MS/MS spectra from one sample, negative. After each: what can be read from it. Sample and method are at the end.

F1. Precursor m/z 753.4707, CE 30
TALL, above 20% of base peak: 152.9948 241.2174 [C15H29O2-] 257.2282 [C19H29-] 267.2352 275.2021 [C18H27O2-] 301.2187 753.4669 [C41H70O10P- precursor]. MEDIUM, 5-20%: 88.0722 100.8606 158.9754 168.1026 397.7774 469.2527.
Head-group and chain ions give phosphatidylglycerol (or its isomer BMP): PG 15:0_20:5, C41H71O10P, [M-H]-. RT = 403 s

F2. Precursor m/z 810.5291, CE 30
TALL, above 20% of base peak: 224.0696 [C7H15NO5P-] 249.1865 [C16H25O2-] 251.2009 [C16H27O2-] 253.2180 [C16H29O2-] 275.2029 277.2170 [C18H29O2-] 279.2337 [C18H31O2-] 301.2171 [C20H29O2-] 303.2341 736.4860. MEDIUM, 5-20%: 168.0442 278.2180 633.3817 [C35H56NO7P-•].
C44H77NO10P-; most likely C42H74NO8P as [M+CH3COO]-. No structure assigned. RT = 412 s

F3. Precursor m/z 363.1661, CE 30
TALL, above 20% of base peak: 59.0138 [C2H3O2-] 97.0657 [C6H9O-] 97.8715 113.0609 [C6H9O2-].
The ion is C16H27O9-. RT = 412 s

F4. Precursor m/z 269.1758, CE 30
TALL, above 20% of base peak: 59.0139 [C2H3O2-] 71.0014 72.9935 [C2HO3-] 143.0721 [C7H11O3-] 269.1774 [C15H25O4- precursor].
The ion is C15H25O4-. RT = 418 s

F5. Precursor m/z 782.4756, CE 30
TALL, above 20% of base peak: 257.2265 301.2175 [C20H29O2-]. MEDIUM, 5-20%: 140.0118 [C2H7NO4P-] 302.2224 498.2619 [C25H41NO7P-]. SHORT, below 5%: 196.0383 [C5H11NO5P-].
phosphatidylethanolamine; PE 20:5_20:5; C45H70NO8P; [M-H]-. Double-bond positions are not determined. RT = 419 s

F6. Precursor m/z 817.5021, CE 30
TALL, above 20% of base peak: 301.2171 [C20H29O2-] 303.2327 [C20H31O2-] 305.2488 [C20H33O2-] 817.5020 [C46H74O10P- precursor]. MEDIUM, 5-20%: 137.0734 152.9962 [C3H6O5P-] 257.2289 302.2218 306.2514 745.0202.
Lipid: PG 40:8 (C46H75O10P, [M-H]-). Only the total of carbons and double bonds is known. RT = 420 s

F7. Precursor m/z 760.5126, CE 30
TALL, above 20% of base peak: 225.1851 [C14H25O2-] 253.2176 [C16H29O2-] 293.2137. MEDIUM, 5-20%: 174.9746 231.1962 [C13H27O3-] 259.8861 269.2508 277.7361 279.2317 311.2242 317.0092 481.0100 546.4388 [C30H60NO7-] 686.4775 [C37H69NO8P- (C3H6O2 lost)].
Level 3: PC 14:1_16:1 | C38H72NO8P | [M+CH3COO]-. Double-bond positions are not determined. RT = 424 s

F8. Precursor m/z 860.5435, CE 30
TALL, above 20% of base peak: 277.2174 [C18H29O2-] 301.2174 [C20H29O2-] 786.5084 [C45H73NO8P- (C3H6O2 lost)]. MEDIUM, 5-20%: 168.0431 [C4H11NO4P-] 224.0694 [C7H15NO5P-] 257.2275 [C19H29-] 302.2208 502.2942 [C25H45NO7P-].
Fragments are those of a phosphatidylcholine. Mass fits PC 18:3_20:5, C46H76NO8P, as [M+CH3COO]-. Double-bond positions are not determined. RT = 426 s

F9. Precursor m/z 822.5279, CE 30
TALL, above 20% of base peak: 239.2019 [C15H27O2-] 301.2173 [C20H29O2-] 748.4930 [C42H71NO8P- (C3H6O2 lost)]. MEDIUM, 5-20%: 223.1664 224.0706 257.2275 [C19H29-] 302.2214 464.2838 657.6547.
Level 3: PC 15:1_20:5 | C43H74NO8P | [M+CH3COO]-. RT = 428 s

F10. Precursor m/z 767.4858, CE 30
TALL, above 20% of base peak: 275.2017 [C18H27O2-] 281.2485 [C18H33O2-] 767.4899 [C42H72O10P- precursor]. MEDIUM, 5-20%: 152.9966 [C3H6O5P-] 253.2198 485.4279.
Fragments are those of a phosphatidylglycerol (or its isomer BMP). Mass fits PG 18:1_18:4, C42H73O10P, as [M-H]-. Chain lengths come from the fragments; sn-positions and double-bond positions are open. RT = 433 s

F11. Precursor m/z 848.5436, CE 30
TALL, above 20% of base peak: 265.2173 [C17H29O2-] 301.2175 [C20H29O2-] 774.5109. MEDIUM, 5-20%: 168.0433 [C4H11NO4P-] 224.0689 [C7H15NO5P-] 257.2284 [C19H29-] 279.2324 [C18H31O2-] 287.2030 302.2213 490.2974. SHORT, below 5%: 266.2204 775.5059.
Level 3: PC 17:2_20:5 | C45H76NO8P | [M+CH3COO]-. RT = 434 s

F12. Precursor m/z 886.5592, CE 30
TALL, above 20% of base peak: 301.2175 [C20H29O2-] 303.2331 [C20H31O2-]. MEDIUM, 5-20%: 168.0433 [C4H11NO4P-] 257.2275 [C19H29-] 304.2364 812.5244 [C47H75NO8P- (C3H6O2 lost)]. SHORT, below 5%: 224.0696 [C7H15NO5P-] 526.2944 [C27H45NO7P-] 528.3090 [C27H47NO7P-].
Fragments are those of a phosphatidylcholine. Mass fits PC 20:4_20:5, C48H78NO8P, as [M+CH3COO]-. RT = 437 s

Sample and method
Species: Caenorhabditis elegans
Instrument: Thermo Orbitrap ID-X Tribrid
Preparation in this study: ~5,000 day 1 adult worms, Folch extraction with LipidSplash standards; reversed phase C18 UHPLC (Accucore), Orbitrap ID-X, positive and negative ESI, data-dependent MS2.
Time: day 1 adult
Material: whole worms (day 1 adults)
Medium: NGM plates with OP50, 51 mM NaCl
Method: negative mode lipidomics, C18
Genotype: osm-8(dr170) mutant
Title: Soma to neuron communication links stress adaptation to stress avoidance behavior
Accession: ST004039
